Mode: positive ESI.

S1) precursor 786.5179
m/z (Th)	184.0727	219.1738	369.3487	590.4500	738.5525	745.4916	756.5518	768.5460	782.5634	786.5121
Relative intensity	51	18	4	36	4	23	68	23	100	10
Not annotated. Retention 257 s.

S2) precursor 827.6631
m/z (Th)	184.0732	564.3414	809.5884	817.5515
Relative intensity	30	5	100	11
No annotation. Retention 320 s.

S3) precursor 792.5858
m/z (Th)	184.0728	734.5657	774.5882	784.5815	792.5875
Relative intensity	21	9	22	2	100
Lipid: PC O-38:6 (C46H82NO7P, [M+H]+). Only the total of carbons and double bonds is known. Retention 407 s.

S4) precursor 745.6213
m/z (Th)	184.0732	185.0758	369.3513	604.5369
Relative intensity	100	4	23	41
sphingomyelin; SM 37:1;O2; C42H85N2O6P; [M+H]+. Retention 425 s.

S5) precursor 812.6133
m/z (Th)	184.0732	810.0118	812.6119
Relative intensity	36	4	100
[M+H]+ of PC 38:3, C46H86NO8P (rule-based lipid annotation). Retention 440 s.

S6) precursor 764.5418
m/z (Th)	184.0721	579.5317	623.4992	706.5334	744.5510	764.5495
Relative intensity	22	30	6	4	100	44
Fragments: 706.5334 C38H77NO8P+, 623.4992 C34H72O7P+, 579.5317 C37H71O4+. [M+H]+ of PS 34:0, C40H78NO10P (rule-based lipid annotation). Retention 377 s.

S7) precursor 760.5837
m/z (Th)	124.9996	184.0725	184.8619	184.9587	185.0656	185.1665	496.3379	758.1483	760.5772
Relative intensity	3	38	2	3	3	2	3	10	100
Peaks explained: 496.3379 C24H51NO7P+, 124.9996 C2H6O4P+. Lipid: PC 34:1 (C42H82NO8P, [M+H]+). Retention 413 s.

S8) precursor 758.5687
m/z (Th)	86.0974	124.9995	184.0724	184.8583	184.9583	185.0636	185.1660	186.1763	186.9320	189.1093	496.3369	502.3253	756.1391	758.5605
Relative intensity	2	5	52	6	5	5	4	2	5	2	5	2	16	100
Fragment formulas: 496.3369 C24H51NO7P+, 124.9995 C2H6O4P+. [M+H]+ of PC 34:2, C42H80NO8P (rule-based lipid annotation). Retention 393 s.

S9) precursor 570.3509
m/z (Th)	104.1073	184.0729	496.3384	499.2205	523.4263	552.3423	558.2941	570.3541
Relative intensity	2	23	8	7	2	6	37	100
Fragment formulas: 552.3423 C30H51NO6P+, 104.1073 C5H14NO+. [M+H]+ of LPC 22:5, C30H52NO7P (rule-based lipid annotation). Retention 89 s.

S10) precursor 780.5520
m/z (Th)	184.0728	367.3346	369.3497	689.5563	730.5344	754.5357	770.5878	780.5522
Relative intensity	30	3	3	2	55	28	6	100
Fragment formulas: 754.5357 C42H77NO8P+, 730.5344 C40H77NO8P+, 367.3346 C27H43+. Fragments are those of a phosphatidylcholine. Mass fits PC 36:5, C44H78NO8P, as [M+H]+. Retention 348 s.

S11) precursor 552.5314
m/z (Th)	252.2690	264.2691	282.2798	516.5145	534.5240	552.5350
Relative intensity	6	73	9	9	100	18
Assigned ions: 534.5240 C35H68NO2+, 264.2691 C18H34N+. Cer 18:1;O2/17:0, C35H69NO3, [M+H]+; ceramide by its class-specific fragments. Retention 437 s.

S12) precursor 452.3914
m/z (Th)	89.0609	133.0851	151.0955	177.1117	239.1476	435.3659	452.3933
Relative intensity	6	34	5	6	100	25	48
Fragment formulas: 435.3659 C24H51O6+, 239.1476 C10H23O6+. Likely formula C24H50O6 ([M+NH4]+, ion C24H54NO6+). Class: Organooxygen compounds. Confidence 0.98. Retention 148 s.
Ranked candidates for C24H50O6 [M+NH4]+: CCCCCCCCCCCCCCOCCOCCOCCOCCOCCO 0.43; CCCCCCCCCCCCC(C)OCCOCCOCCOCCOCCO (in silico) 0.05; none of these 0.52

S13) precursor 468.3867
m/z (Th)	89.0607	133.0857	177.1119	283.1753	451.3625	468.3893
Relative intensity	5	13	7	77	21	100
Fragments: 451.3625 C24H51O7+, 283.1753 C12H27O7+. Likely formula C24H50O7 ([M+NH4]+, ion C24H54NO7+). Class: Organooxygen compounds. Confidence 0.98. Retention 102 s.
Ranked candidates for C24H50O7 [M+NH4]+: Hexaethylene glycol monododecyl ether, CCCCCCCCCCCCOCCOCCOCCOCCOCCOCCO 0.45; CCCCCCCCCCC(C)OCCOCCOCCOCCOCCOCCO (in silico) 0.04; CCCCCCCC(CCCC)OCCOCCOCCOCCOCCOCCO 0.03; none of these 0.48

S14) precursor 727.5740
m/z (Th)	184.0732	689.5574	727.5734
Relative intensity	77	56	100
SM 36:3;O2, C41H79N2O6P, [M+H]+; sphingomyelin by its class-specific fragments. Retention 337 s.

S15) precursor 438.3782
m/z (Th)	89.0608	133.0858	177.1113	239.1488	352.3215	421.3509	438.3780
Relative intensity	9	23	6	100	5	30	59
Fragments: 421.3509 C23H49O6+, 352.3215 C22H42NO2+, 239.1488 C10H23O6+. Likely formula C23H48O6 ([M+NH4]+, ion C23H52NO6+). Class: Organooxygen compounds. Confidence 0.98. Retention 128 s.
Ranked candidates for C23H48O6 [M+NH4]+: 2-[2-[2-[2-(2-tridecoxyethoxy)ethoxy]ethoxy]ethoxy]ethanol, CCCCCCCCCCCCCOCCOCCOCCOCCOCCO 0.20; CCCCCCCCCCCC(C)OCCOCCOCCOCCOCCO (in silico) 0.08; CC(C)CC(C)CCCC(C)CCOCCOCCOCCOCCOCCO 0.03; none of these 0.69

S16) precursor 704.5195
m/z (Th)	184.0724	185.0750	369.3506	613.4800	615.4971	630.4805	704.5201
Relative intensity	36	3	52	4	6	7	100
phosphatidylcholine; PC 30:1; C38H74NO8P; [M+H]+. Only the total of carbons and double bonds is known. Retention 335 s.

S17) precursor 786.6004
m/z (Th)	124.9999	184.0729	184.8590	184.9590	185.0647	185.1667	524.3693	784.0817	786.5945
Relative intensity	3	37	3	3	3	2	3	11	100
Fragments: 524.3693 C26H55NO7P+, 124.9999 C2H6O4P+. phosphatidylcholine; PC 36:2; C44H84NO8P; [M+H]+. Retention 428 s.

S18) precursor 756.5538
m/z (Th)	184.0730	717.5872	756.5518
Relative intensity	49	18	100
[M+H]+ of PC 34:3, C42H78NO8P (rule-based lipid annotation). Retention 379 s.

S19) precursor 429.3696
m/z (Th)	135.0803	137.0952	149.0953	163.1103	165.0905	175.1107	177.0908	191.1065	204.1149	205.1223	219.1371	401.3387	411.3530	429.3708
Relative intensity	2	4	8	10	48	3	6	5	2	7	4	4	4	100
Fragments: 219.1371 C14H19O2+, 205.1223 C13H17O2+, 191.1065 C12H15O2+, 177.0908 C11H13O2+, 165.0905 C10H13O2+, 149.0953 C10H13O+. Composition C29H49O2+; not identified further. Class: Prenol lipids. Confidence 0.98. Retention 429 s.
Ranked candidates for C29H48O2 [M+H]+: Cc1c(C)c2c(c(C)c1O)CCC(C)(C=CCC(C)CCCC(C)CCCC(C)C)O2 0.26; none of these 0.74

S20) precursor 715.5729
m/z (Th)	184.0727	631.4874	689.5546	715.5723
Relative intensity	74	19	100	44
Level 3: SM 35:2;O2 | C40H79N2O6P | [M+H]+. Retention 348 s.

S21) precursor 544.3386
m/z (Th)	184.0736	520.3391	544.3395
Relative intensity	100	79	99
Level 3: LPC 20:4 | C28H50NO7P | [M+H]+. Retention 74 s.

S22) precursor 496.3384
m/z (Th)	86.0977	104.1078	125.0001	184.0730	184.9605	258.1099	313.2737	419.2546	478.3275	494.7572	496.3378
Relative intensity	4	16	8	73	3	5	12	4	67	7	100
Assigned ions: 478.3275 C24H49NO6P+, 419.2546 C21H40O6P+, 313.2737 C19H37O3+, 258.1099 C8H21NO6P+, 125.0001 C2H6O4P+, 104.1078 C5H14NO+. [M+H]+ of LPC 16:0, C24H50NO7P (rule-based lipid annotation). Retention 98 s.

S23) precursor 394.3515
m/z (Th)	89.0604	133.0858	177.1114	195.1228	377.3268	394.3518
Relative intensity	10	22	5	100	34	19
Fragment formulas: 377.3268 C21H45O5+, 195.1228 C8H19O5+. Likely formula C21H44O5 ([M+NH4]+, ion C21H48NO5+). Class: Organooxygen compounds. Confidence 0.95. Retention 133 s.
Ranked candidates for C21H44O5 [M+NH4]+: 2-[2-[2-(2-tridecoxyethoxy)ethoxy]ethoxy]ethanol, CCCCCCCCCCCCCOCCOCCOCCOCCO 0.26; 2-[2-[2-[2-(11-methyldodecoxy)ethoxy]ethoxy]ethoxy]ethanol, CC(C)CCCCCCCCCCOCCOCCOCCOCCO 0.03; none of these 0.71

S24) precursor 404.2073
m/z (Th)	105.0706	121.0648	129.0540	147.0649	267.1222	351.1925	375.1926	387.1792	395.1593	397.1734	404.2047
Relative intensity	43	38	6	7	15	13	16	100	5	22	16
Assigned ions: 387.1792 C22H27O6+, 105.0706 C8H9+. Likely formula C22H26O6 ([M+NH4]+, ion C22H30NO6+). Confidence 0.97. Retention 30 s.
Ranked candidates for C22H26O6 [M+NH4]+: Cc1ccc(C2OC3COC(c4ccc(C)cc4)OC3C(C(O)CO)O2)cc1 0.47; Cc1cccc(C2OC3COC(c4cccc(C)c4)OC3C(C(O)CO)O2)c1 0.06; Cc1ccccc1C1OC2COC(c3ccccc3C)OC2C(C(O)CO)O1 0.05; Cc1ccc(C2OCC(C3OC(c4ccc(C)cc4)OC3C(O)CO)O2)cc1 0.04; none of these 0.38

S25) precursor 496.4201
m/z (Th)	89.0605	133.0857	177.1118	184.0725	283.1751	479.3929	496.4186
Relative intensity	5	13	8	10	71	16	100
Peaks explained: 479.3929 C26H55O7+, 283.1751 C12H27O7+. Likely formula C26H54O7 ([M+NH4]+, ion C26H58NO7+). Class: Organooxygen compounds. Confidence 0.98. Retention 146 s.
Ranked candidates for C26H54O7 [M+NH4]+: 3,6,9,12,15,18-Hexaoxadotriacontan-1-ol, CCCCCCCCCCCCCCOCCOCCOCCOCCOCCOCCO 0.48; CCCCCCCCCCCCC(C)OCCOCCOCCOCCOCCOCCO (in silico) 0.05; none of these 0.47

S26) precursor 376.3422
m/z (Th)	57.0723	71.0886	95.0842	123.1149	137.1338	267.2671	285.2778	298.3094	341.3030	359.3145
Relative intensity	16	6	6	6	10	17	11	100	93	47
Main product ions: 359.3145 C21H43O4+, 341.3030 C21H41O3+, 298.3094 C19H40NO+, 267.2671 C18H35O+. Composition C21H46NO4+; not identified further. Class: Glycerolipids. Confidence 1.00. Retention 218 s.

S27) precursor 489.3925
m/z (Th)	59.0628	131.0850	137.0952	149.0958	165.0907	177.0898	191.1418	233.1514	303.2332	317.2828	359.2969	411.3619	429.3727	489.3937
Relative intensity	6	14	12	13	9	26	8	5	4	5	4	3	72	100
Fragment formulas: 429.3727 C29H49O2+, 177.0898 C11H13O2+. Composition C31H53O4+; not identified further. Confidence 0.98. Retention 345 s.

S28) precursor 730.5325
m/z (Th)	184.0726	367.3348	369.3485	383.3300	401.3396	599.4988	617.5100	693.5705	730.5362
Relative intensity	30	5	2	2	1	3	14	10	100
Assigned ions: 617.5100 C39H69O5+, 367.3348 C27H43+. phosphatidylcholine; PC 32:2; C40H76NO8P; [M+H]+. Only the total of carbons and double bonds is known. Retention 361 s.

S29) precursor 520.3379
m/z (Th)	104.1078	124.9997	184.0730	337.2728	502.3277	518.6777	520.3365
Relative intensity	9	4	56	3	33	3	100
Fragments: 502.3277 C26H49NO6P+, 104.1078 C5H14NO+. Fragments are those of a lysophosphatidylcholine. Mass fits LPC 18:2, C26H50NO7P, as [M+H]+. Retention 83 s.

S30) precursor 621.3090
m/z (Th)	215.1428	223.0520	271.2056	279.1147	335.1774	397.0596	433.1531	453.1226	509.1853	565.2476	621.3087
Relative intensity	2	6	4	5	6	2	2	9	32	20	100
Main product ions: 565.2476 C29H43O7P2+, 509.1853 C25H35O7P2+. Likely formula C33H50O7P2 ([M+H]+, ion C33H51O7P2+). Class: Benzene and substituted derivatives. Confidence 0.94. Retention 283 s.
Ranked candidates for C33H50O7P2 [M+H]+: CC(C)(C)c1ccc(OP2OCC3(CO2)COP(=O)(Oc2ccc(C(C)(C)C)cc2C(C)(C)C)OC3)c(C(C)(C)C)c1 0.30; CC(C)(C)c1ccc(OP2(=O)OCC3(CO2)COP(=O)(c2ccc(C(C)(C)C)cc2C(C)(C)C)OC3)c(C(C)(C)C)c1 (in silico) 0.04; none of these 0.66

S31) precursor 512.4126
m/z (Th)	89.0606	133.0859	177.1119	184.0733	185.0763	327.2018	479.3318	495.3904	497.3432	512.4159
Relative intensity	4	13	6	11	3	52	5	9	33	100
Fragment formulas: 495.3904 C26H55O8+, 327.2018 C14H31O8+, 177.1119 C8H17O4+, 133.0859 C6H13O3+. Likely formula C26H54O8 ([M+NH4]+, ion C26H58NO8+). Class: Organooxygen compounds. Confidence 0.92. Retention 99 s.
Ranked candidates for C26H54O8 [M+NH4]+: Dodecylheptaglycol, CCCCCCCCCCCCOCCOCCOCCOCCOCCOCCOCCO 0.18; CCCCCCCCCCC(C)OCCOCCOCCOCCOCCOCCOCCO (in silico) 0.07; CCCCCCCC(CCCC)OCCOCCOCCOCCOCCOCCOCCO 0.06; none of these 0.69

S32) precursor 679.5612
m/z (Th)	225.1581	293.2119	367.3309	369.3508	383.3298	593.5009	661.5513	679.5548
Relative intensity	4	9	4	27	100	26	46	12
Not annotated. Retention 445 s.

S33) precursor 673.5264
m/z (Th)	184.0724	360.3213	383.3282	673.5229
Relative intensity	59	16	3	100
[M+H]+ of SM 32:2;O2, C37H73N2O6P (rule-based lipid annotation). Sum composition; the individual chains are not resolved. Retention 276 s.

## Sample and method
Organism: Homo sapiens
Sample metadata: material: plasma
Dataset: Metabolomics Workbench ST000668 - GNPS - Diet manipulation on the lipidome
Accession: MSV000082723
